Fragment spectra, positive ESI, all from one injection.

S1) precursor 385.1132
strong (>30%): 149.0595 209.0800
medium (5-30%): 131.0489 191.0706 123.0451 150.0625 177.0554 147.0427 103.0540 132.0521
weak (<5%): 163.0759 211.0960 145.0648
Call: Ion formula C17H21O10+; adduct and structure open. RT = 2.5 min.
Peak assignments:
m/z 103.0540 C8H7+
m/z 131.0489 C9H7O+
m/z 149.0595 C9H9O2+
m/z 177.0554 C10H9O3+
m/z 191.0706 C11H11O3+
m/z 209.0800 C11H13O4+

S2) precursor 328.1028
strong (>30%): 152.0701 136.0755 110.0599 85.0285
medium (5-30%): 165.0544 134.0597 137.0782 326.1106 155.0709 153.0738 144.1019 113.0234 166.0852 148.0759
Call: Acetaminophen glucuronide, CC(=O)Nc1ccc(OC2OC(C(=O)O)C(O)C(O)C2O)cc1 or a close isomer (C14H17NO8, [M+H]+). RT = 2.6 min.
Ranked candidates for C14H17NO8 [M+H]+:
Acetaminophen glucuronide, CC(=O)Nc1ccc(OC2OC(C(=O)O)C(O)C(O)C2O)cc1, p=48%
CC(=O)Nc1ccccc1OC1OC(C(=O)O)C(O)C(O)C1O, p=16%
CC(=O)Nc1ccc(OC(=O)C2OC(O)C(O)C(O)C2O)cc1, p=3%
other, p=33%
Peak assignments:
m/z 85.0285 C4H5O2+
m/z 110.0599 C6H8NO+
m/z 113.0234 C5H5O3+
m/z 134.0597 C8H8NO+
m/z 136.0755 C8H10NO+
m/z 144.1019 C7H14NO2+
m/z 148.0759 C9H10NO+
m/z 152.0701 C8H10NO2+
m/z 155.0709 C8H11O3+
m/z 165.0544 C9H9O3+

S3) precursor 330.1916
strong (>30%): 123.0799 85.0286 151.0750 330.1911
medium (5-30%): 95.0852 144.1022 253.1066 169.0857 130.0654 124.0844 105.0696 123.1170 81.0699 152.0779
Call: Lipid: CAR 9:2;O2 (C16H27NO6, [M+H]+). RT = 2.7 min.
Peak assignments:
m/z 81.0699 C6H9+
m/z 85.0286 C4H5O2+
m/z 95.0852 C7H11+
m/z 105.0696 C8H9+
m/z 123.0799 C8H11O+
m/z 123.1170 C9H15+
m/z 130.0654 C9H8N+
m/z 144.1022 C7H14NO2+
m/z 151.0750 C9H11O2+
m/z 169.0857 C9H13O3+
m/z 253.1066 C13H17O5+ (C3H11NO lost)
m/z 330.1911 C16H28NO6+ precursor

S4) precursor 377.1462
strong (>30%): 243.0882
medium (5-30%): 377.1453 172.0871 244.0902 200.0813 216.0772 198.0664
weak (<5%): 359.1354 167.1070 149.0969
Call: [M+H]+ of Riboflavin (C17H20N4O6); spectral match. Cc1cc2nc3c(=O)[nH]c(=O)nc-3n(CC(O)C(O)C(O)CO)c2cc1C. RT = 2.8 min.
Peak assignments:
m/z 172.0871 C10H10N3+
m/z 198.0664 C11H8N3O+
m/z 200.0813 C11H10N3O+
m/z 243.0882 C12H11N4O2+ (piece *n1c2nc(=O)[nH]c(=O)c-2nc2cc(C)c(C)cc21)
m/z 359.1354 C17H19N4O5+ (H2O lost)
m/z 377.1453 C17H21N4O6+ precursor

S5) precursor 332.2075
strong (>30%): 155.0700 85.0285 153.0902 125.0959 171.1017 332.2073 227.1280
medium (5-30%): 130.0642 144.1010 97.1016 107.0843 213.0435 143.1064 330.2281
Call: [M+H]+ of CAR 9:1;O2, C16H29NO6 (rule-based lipid annotation). Only the carbons, unsaturation and extra oxygens of the chain are known. RT = 3.0 min.
Peak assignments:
m/z 85.0285 C4H5O2+
m/z 97.1016 C7H13+
m/z 125.0959 C8H13O+
m/z 130.0642 C9H8N+
m/z 143.1064 C8H15O2+
m/z 144.1010 C7H14NO2+
m/z 153.0902 C9H13O2+
m/z 155.0700 C8H11O3+
m/z 171.1017 C9H15O3+
m/z 227.1280 C12H19O4+
m/z 332.2073 C16H30NO6+ precursor

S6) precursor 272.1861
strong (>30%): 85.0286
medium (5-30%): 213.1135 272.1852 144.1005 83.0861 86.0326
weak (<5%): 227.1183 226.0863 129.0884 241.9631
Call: CAR 7:1, C14H25NO4, [M+H]+; acylcarnitine by its class-specific fragments. RT = 3.1 min.
Peak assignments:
m/z 83.0861 C6H11+
m/z 85.0286 C4H5O2+
m/z 272.1852 C14H26NO4+ precursor

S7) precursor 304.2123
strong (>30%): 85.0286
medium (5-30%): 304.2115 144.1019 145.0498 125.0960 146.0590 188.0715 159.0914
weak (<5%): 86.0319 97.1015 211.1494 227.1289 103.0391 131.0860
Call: [M+H]+ of CAR 8:0;O, C15H29NO5 (rule-based lipid annotation). RT = 3.2 min.
Peak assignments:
m/z 85.0286 C4H5O2+
m/z 97.1015 C7H13+
m/z 125.0960 C8H13O+
m/z 144.1019 C7H14NO2+
m/z 145.0498 C6H9O4+
m/z 146.0590 C9H8NO+
m/z 304.2115 C15H30NO5+ precursor

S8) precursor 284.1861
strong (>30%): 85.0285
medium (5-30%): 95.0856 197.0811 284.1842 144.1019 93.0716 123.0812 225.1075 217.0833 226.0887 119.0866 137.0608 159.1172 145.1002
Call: Ion formula C15H26NO4+; adduct and structure open. RT = 3.3 min.
Peak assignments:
m/z 85.0285 C4H5O2+
m/z 95.0856 C7H11+
m/z 123.0812 C8H11O+
m/z 144.1019 C7H14NO2+
m/z 145.1002 C11H13+
m/z 159.1172 C12H15+
m/z 197.0811 C10H13O4+ (C5H13N lost)
m/z 284.1842 C15H26NO4+ precursor

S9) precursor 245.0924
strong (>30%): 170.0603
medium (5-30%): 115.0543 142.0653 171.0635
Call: Likely formula C13H12N2O3 ([M+H]+, ion C13H13N2O3+). RT = 3.4 min.
Ranked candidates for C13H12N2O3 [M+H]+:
Indolyl-3-acryloylglycine, O=C(O)CNC(=O)C=Cc1c[nH]c2ccccc12, p=30%
2-[3-(1H-indol-2-yl)prop-2-enoylamino]acetic acid, O=C(O)CNC(=O)C=Cc1cc2ccccc2[nH]1, p=18%
other, p=52%
Peak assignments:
m/z 115.0543 C9H7+
m/z 142.0653 C10H8N+
m/z 170.0603 C11H8NO+ (C2H5NO2 lost)

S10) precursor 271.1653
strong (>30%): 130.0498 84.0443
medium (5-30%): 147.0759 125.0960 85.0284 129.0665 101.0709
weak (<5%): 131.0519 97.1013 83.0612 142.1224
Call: Likely formula C13H22N2O4 ([M+H]+, ion C13H23N2O4+). RT = 3.5 min.
Peak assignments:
m/z 84.0443 C4H6NO+
m/z 85.0284 C4H5O2+
m/z 97.1013 C7H13+
m/z 101.0709 C4H9N2O+
m/z 125.0960 C8H13O+
m/z 129.0665 C5H9N2O2+
m/z 130.0498 C5H8NO3+
m/z 147.0759 C5H11N2O3+

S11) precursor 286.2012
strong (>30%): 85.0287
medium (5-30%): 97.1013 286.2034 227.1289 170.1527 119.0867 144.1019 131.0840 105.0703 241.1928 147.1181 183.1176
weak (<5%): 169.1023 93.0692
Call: acylcarnitine; CAR 8:1; C15H27NO4; [M+H]+. RT = 3.6 min.
Peak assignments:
m/z 85.0287 C4H5O2+
m/z 93.0692 C7H9+
m/z 97.1013 C7H13+
m/z 105.0703 C8H9+
m/z 144.1019 C7H14NO2+
m/z 183.1176 C14H15+
m/z 286.2034 C15H28NO4+ precursor

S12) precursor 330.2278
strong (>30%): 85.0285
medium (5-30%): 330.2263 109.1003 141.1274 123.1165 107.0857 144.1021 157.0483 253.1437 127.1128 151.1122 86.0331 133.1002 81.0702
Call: Fragments are those of a acylcarnitine. Mass fits CAR 10:1;O, C17H31NO5, as [M+H]+. RT = 3.6 min.
Peak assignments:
m/z 81.0702 C6H9+
m/z 85.0285 C4H5O2+
m/z 107.0857 C8H11+
m/z 109.1003 C8H13+
m/z 123.1165 C9H15+
m/z 141.1274 C9H17O+
m/z 144.1021 C7H14NO2+
m/z 151.1122 C10H15O+
m/z 253.1437 C14H21O4+ (C3H11NO lost)
m/z 330.2263 C17H32NO5+ precursor

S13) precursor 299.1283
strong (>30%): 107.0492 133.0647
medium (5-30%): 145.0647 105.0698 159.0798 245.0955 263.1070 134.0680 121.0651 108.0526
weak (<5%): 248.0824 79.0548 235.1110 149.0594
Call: [M+H]+, C18H18O4, O=C1OCC(Cc2cccc(O)c2)C1Cc1cccc(O)c1, Enterolactone [level 2]. RT = 3.8 min.
Peak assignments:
m/z 105.0698 C8H9+
m/z 107.0492 C7H7O+ (piece *Cc1cccc(O)c1)
m/z 121.0651 C8H9O+
m/z 133.0647 C9H9O+
m/z 145.0647 C10H9O+
m/z 149.0594 C9H9O2+
m/z 159.0798 C11H11O+
m/z 235.1110 C17H15O+ (CH2O2 + H2O lost)
m/z 245.0955 C18H13O+ (3 H2O lost)
m/z 263.1070 C18H15O2+ (2 H2O lost)

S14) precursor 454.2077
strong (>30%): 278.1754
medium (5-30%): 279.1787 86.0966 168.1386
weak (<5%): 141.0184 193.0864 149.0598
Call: Likely formula C22H31NO9 ([M+H]+, ion C22H32NO9+). Likely class: Organooxygen compounds. RT = 3.8 min.
Ranked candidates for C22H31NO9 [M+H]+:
O=C(O)C1OC(Oc2cc(CCCCC(=O)N3CCCCC3)ccc2O)C(O)C(O)C1O (in silico), p=12%
O=C(O)C1OC(Oc2ccc(CCCCC(=O)N3CCCCC3)cc2O)C(O)C(O)C1O (in silico), p=10%
other, p=78%
Peak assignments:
m/z 86.0966 C5H12N+
m/z 141.0184 C6H5O4+
m/z 168.1386 C10H18NO+
m/z 193.0864 C11H13O3+
m/z 278.1754 C16H24NO3+

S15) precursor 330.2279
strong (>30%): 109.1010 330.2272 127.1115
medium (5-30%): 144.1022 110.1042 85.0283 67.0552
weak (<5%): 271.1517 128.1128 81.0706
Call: Ion formula C17H32NO5+; adduct and structure open. RT = 3.8 min.
Peak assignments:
m/z 85.0283 C4H5O2+
m/z 109.1010 C8H13+
m/z 127.1115 C8H15O+
m/z 144.1022 C7H14NO2+
m/z 330.2272 C17H32NO5+ precursor

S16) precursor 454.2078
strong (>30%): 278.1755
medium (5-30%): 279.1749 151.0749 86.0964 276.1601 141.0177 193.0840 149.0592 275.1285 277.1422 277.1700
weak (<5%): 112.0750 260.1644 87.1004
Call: Likely formula C22H31NO9 ([M+H]+, ion C22H32NO9+). RT = 3.9 min.
Ranked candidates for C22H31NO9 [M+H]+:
O=C(O)C1OC(Oc2cc(CCCCC(=O)N3CCCCC3)ccc2O)C(O)C(O)C1O (in silico), p=12%
O=C(O)C1OC(Oc2ccc(CCCCC(=O)N3CCCCC3)cc2O)C(O)C(O)C1O (in silico), p=10%
other, p=78%
Peak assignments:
m/z 86.0964 C5H12N+
m/z 112.0750 C6H10NO+
m/z 141.0177 C6H5O4+
m/z 149.0592 C9H9O2+
m/z 151.0749 C9H11O2+
m/z 260.1644 C16H22NO2+
m/z 275.1285 C16H19O4+
m/z 276.1601 C16H22NO3+
m/z 278.1755 C16H24NO3+
m/z 279.1749 C20H23O+

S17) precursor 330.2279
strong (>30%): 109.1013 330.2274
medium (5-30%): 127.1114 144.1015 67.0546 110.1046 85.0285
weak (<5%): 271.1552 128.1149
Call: Ion formula C17H32NO5+; adduct and structure open. RT = 3.9 min.
Peak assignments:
m/z 67.0546 C5H7+
m/z 85.0285 C4H5O2+
m/z 109.1013 C8H13+
m/z 127.1114 C8H15O+
m/z 144.1015 C7H14NO2+
m/z 330.2274 C17H32NO5+ precursor

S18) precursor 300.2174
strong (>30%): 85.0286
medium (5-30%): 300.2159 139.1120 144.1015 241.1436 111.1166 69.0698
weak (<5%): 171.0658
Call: [M+H]+ of CAR 9:1, C16H29NO4 (rule-based lipid annotation). RT = 4.0 min.
Peak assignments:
m/z 69.0698 C5H9+
m/z 85.0286 C4H5O2+
m/z 111.1166 C8H15+
m/z 139.1120 C9H15O+
m/z 144.1015 C7H14NO2+
m/z 241.1436 C13H21O4+ (C3H9N lost)
m/z 300.2159 C16H30NO4+ precursor

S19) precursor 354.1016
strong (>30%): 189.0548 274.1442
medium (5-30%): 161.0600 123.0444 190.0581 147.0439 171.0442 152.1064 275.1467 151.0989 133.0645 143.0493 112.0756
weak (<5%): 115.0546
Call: Likely formula C16H19NO6S ([M+H]+, ion C16H20NO6S+). RT = 4.0 min.
Ranked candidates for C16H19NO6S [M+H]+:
O=C(C=CC=Cc1ccc(O)c(OS(=O)(=O)O)c1)N1CCCCC1 (in silico), p=8%
O=C(C=CC=Cc1ccc(OS(=O)(=O)O)c(O)c1)N1CCCCC1 (in silico), p=7%
other, p=85%
Peak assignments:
m/z 112.0756 C6H10NO+
m/z 123.0444 C7H7O2+
m/z 133.0645 C9H9O+
m/z 143.0493 C10H7O+
m/z 147.0439 C9H7O2+
m/z 152.1064 C9H14NO+
m/z 161.0600 C10H9O2+
m/z 171.0442 C11H7O2+
m/z 189.0548 C11H9O3+
m/z 274.1442 C16H20NO3+ (SO3 lost)

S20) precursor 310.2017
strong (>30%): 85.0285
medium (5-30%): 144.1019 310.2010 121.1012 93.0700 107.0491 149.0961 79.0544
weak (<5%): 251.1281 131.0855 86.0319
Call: Level 3: CAR 10:3 | C17H27NO4 | [M+H]+. RT = 4.1 min.
Peak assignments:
m/z 79.0544 C6H7+
m/z 85.0285 C4H5O2+
m/z 93.0700 C7H9+
m/z 107.0491 C7H7O+
m/z 121.1012 C9H13+
m/z 131.0855 C10H11+
m/z 144.1019 C7H14NO2+
m/z 149.0961 C10H13O+
m/z 251.1281 C14H19O4+ (C3H9N lost)
m/z 310.2010 C17H28NO4+ precursor

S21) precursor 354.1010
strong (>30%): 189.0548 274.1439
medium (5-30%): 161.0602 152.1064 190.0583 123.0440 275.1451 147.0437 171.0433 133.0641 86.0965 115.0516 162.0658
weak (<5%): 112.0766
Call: Likely formula C16H19NO6S ([M+H]+, ion C16H20NO6S+). RT = 4.2 min.
Ranked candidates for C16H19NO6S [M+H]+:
O=C(C=CC=Cc1ccc(O)c(OS(=O)(=O)O)c1)N1CCCCC1 (in silico), p=8%
O=C(C=CC=Cc1ccc(OS(=O)(=O)O)c(O)c1)N1CCCCC1 (in silico), p=7%
other, p=85%
Peak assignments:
m/z 86.0965 C5H12N+
m/z 112.0766 C6H10NO+
m/z 123.0440 C7H7O2+
m/z 133.0641 C9H9O+
m/z 147.0437 C9H7O2+
m/z 152.1064 C9H14NO+
m/z 161.0602 C10H9O2+
m/z 171.0433 C11H7O2+
m/z 189.0548 C11H9O3+
m/z 274.1439 C16H20NO3+ (SO3 lost)

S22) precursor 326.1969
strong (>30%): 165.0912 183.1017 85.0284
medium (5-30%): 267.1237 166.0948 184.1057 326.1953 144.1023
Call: Lipid: CAR 10:3;O (C17H27NO5, [M+H]+). RT = 4.3 min.
Peak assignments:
m/z 85.0284 C4H5O2+
m/z 144.1023 C7H14NO2+
m/z 165.0912 C10H13O2+
m/z 183.1017 C10H15O3+
m/z 267.1237 C14H19O5+ (C3H9N lost)
m/z 326.1953 C17H28NO5+ precursor

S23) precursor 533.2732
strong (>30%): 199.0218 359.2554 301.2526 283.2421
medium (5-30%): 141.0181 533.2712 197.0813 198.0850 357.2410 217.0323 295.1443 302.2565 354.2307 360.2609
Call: Likely formula C27H42O9 ([M+Na]+, ion C27H42NaO9+). RT = 4.3 min.
Peak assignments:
m/z 141.0181 C6H5O4+
m/z 197.0813 C10H13O4+
m/z 199.0218 C6H8NaO6+
m/z 217.0323 C6H10NaO7+
m/z 283.2421 C21H31+
m/z 301.2526 C21H33O+
m/z 357.2410 C21H34NaO3+
m/z 359.2554 C21H36NaO3+
m/z 533.2712 C27H42NaO9+ precursor

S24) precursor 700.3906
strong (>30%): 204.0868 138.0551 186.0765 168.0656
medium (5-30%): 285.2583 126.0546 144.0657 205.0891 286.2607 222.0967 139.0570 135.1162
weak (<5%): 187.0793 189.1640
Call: Ion formula C35H58NO13+; adduct and structure open. Likely class: Steroids and steroid derivatives. RT = 4.3 min.
Peak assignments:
m/z 126.0546 C6H8NO2+
m/z 135.1162 C10H15+
m/z 138.0551 C7H8NO2+
m/z 144.0657 C6H10NO3+
m/z 168.0656 C8H10NO3+
m/z 186.0765 C8H12NO4+
m/z 204.0868 C8H14NO5+
m/z 222.0967 C8H16NO6+
m/z 285.2583 C21H33+

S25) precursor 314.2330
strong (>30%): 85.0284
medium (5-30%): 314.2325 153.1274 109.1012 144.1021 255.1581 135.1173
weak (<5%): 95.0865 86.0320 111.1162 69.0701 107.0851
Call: [M+H]+ of CAR 10:1, C17H31NO4 (rule-based lipid annotation). RT = 4.4 min.
Peak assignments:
m/z 85.0284 C4H5O2+
m/z 95.0865 C7H11+
m/z 109.1012 C8H13+
m/z 135.1173 C10H15+
m/z 144.1021 C7H14NO2+
m/z 153.1274 C10H17O+
m/z 255.1581 C14H23O4+ (C3H9N lost)
m/z 314.2325 C17H32NO4+ precursor

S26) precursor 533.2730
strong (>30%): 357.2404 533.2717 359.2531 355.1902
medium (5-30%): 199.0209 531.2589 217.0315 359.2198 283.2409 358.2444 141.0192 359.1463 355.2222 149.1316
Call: Ion formula C27H42NaO9+; adduct and structure open. RT = 4.4 min.
Peak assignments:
m/z 141.0192 C6H5O4+
m/z 149.1316 C11H17+
m/z 199.0209 C6H8NaO6+
m/z 217.0315 C6H10NaO7+
m/z 283.2409 C21H31+
m/z 357.2404 C21H34NaO3+
m/z 359.1463 C18H24NaO6+
m/z 359.2198 C20H32NaO4+
m/z 533.2717 C27H42NaO9+ precursor

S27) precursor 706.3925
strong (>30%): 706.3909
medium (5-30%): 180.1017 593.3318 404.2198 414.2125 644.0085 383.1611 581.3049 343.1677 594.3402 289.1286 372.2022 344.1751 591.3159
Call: Unknown. RT = 4.5 min

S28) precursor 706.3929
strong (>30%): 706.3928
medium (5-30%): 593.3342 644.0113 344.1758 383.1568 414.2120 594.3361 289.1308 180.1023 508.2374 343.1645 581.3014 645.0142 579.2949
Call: Unassigned. RT = 4.5 min

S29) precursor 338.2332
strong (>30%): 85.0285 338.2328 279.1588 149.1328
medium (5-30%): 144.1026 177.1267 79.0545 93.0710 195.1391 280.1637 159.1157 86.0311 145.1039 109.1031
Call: Lipid: CAR 12:3 (C19H31NO4, [M+H]+). RT = 4.5 min.
Peak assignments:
m/z 79.0545 C6H7+
m/z 85.0285 C4H5O2+
m/z 144.1026 C7H14NO2+
m/z 149.1328 C11H17+
m/z 177.1267 C12H17O+
m/z 279.1588 C16H23O4+ (C3H9N lost)
m/z 338.2328 C19H32NO4+ precursor

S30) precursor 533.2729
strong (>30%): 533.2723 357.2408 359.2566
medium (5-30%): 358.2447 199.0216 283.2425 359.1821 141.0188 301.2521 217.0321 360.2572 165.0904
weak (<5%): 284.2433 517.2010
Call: Likely formula C27H42O9 ([M+Na]+, ion C27H42NaO9+). RT = 4.6 min.
Ranked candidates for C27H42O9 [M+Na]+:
17alpha-hydroxypregnanolone glucuronide, CC(=O)C1(O)CCC2C3CCC4CC(OC5OC(C(=O)O)C(O)C(O)C5O)CCC4(C)C3CCC21C, p=27%
CC12CCC(O)CC1CCC1C2CCC2(C)C(C(=O)COC3OC(C(=O)O)C(O)C(O)C3O)CCC12, p=8%
CC12CCC(OC3OC(C(=O)O)C(O)C(O)C3O)CC1CCC1C2CCC2(C)C(C(=O)CO)CCC12, p=8%
other, p=57%
Peak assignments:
m/z 141.0188 C6H5O4+
m/z 165.0904 C10H13O2+
m/z 199.0216 C6H8NaO6+
m/z 217.0321 C6H10NaO7+
m/z 283.2425 C21H31+
m/z 301.2521 C21H33O+
m/z 357.2408 C21H34NaO3+
m/z 359.1821 C19H28NaO5+
m/z 359.2566 C21H36NaO3+
m/z 533.2723 C27H42NaO9+ precursor

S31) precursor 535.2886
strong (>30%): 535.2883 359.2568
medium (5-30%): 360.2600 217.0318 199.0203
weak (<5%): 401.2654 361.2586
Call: Likely formula C27H44O9 ([M+Na]+, ion C27H44NaO9+). Likely class: Steroids and steroid derivatives. RT = 4.8 min.
Ranked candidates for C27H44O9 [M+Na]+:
Pregnanetriol 3a-O-b-glucuronide, CC(O)C1(O)CCC2C3CCC4CC(OC5OC(C(=O)O)C(O)C(O)C5O)CCC4(C)C3CCC21C, p=9%
CC(O)C1CCC2C3CC(O)C4CC(OC5OC(C(=O)O)C(O)C(O)C5O)CCC4(C)C3CCC12C, p=4%
other, p=87%
Peak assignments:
m/z 217.0318 C6H10NaO7+
m/z 359.2568 C21H36NaO3+
m/z 535.2883 C27H44NaO9+ precursor

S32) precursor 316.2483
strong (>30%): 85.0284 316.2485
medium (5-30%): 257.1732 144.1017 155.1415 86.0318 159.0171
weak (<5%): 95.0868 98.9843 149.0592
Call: [M+H]+ of CAR 10:0, C17H33NO4; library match, given at the level the spectrum supports. RT = 4.9 min.
Peak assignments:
m/z 85.0284 C4H5O2+
m/z 144.1017 C7H14NO2+
m/z 316.2485 C17H34NO4+ precursor

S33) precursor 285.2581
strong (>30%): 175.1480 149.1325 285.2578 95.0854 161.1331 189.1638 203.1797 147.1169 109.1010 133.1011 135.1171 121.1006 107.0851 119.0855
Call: Ion formula C21H33+; adduct and structure open. Likely class: Steroids and steroid derivatives. Possibly formed in the source. RT = 5.0 min.
Peak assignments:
m/z 95.0854 C7H11+
m/z 107.0851 C8H11+
m/z 109.1010 C8H13+
m/z 119.0855 C9H11+
m/z 121.1006 C9H13+
m/z 133.1011 C10H13+
m/z 135.1171 C10H15+
m/z 147.1169 C11H15+
m/z 149.1325 C11H17+
m/z 161.1331 C12H17+
m/z 175.1480 C13H19+
m/z 189.1638 C14H21+ (C7H12 lost)
m/z 203.1797 C15H23+ (C6H10 lost)
m/z 285.2578 C21H33+ precursor

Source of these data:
Organism or sample type: Homo sapiens
MS platform: maXis
Treatment: before probiotic supplement
Method: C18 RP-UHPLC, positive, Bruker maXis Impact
Clinical group: pregnant
Material: urine
Title: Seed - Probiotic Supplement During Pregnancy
